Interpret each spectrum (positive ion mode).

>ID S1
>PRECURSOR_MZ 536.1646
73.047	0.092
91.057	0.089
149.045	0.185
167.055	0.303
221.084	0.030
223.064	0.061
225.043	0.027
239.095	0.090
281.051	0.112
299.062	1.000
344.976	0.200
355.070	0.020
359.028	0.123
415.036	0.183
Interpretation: No confident match or formula.

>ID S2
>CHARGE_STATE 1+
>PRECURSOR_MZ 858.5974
86.096	0.049 "C5H12N+"
184.073	1.000 "C5H15NO4P+"
Interpretation: Fragments are those of a phosphatidylcholine. Mass fits PC 42:8, C50H84NO8P, as [M+H]+.

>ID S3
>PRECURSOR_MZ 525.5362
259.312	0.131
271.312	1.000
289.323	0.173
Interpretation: Unknown.

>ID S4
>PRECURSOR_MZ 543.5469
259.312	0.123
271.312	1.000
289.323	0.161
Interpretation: No annotation.

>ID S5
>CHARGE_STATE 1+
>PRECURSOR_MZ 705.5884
86.096	0.080 "C5H12N+"
125.000	0.037
184.073	1.000 "C5H15NO4P+"
Interpretation: Level 3: SM 34:0;O2 | C39H81N2O6P | [M+H]+.

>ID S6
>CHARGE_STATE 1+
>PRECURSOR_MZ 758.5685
86.096	0.047 "C5H12N+"
184.073	1.000 "C5H15NO4P+"
Interpretation: Lipid PC 34:2 (C42H80NO8P, [M+H]+); chains and positions are not fixed.

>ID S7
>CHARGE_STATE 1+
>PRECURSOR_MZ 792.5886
86.096	0.101 "C5H12N+"
125.000	0.049 "C2H6O4P+"
184.073	1.000 "C5H15NO4P+"
792.591	0.051 "C46H83NO7P+ (precursor)"
Interpretation: Level 3: PC O-38:6 | C46H82NO7P | [M+H]+.

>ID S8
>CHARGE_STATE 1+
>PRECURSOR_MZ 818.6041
86.096	0.062 "C5H12N+"
125.000	0.024
184.073	1.000 "C5H15NO4P+"
Interpretation: Lipid: PC O-40:7 (C48H84NO7P, [M+H]+).
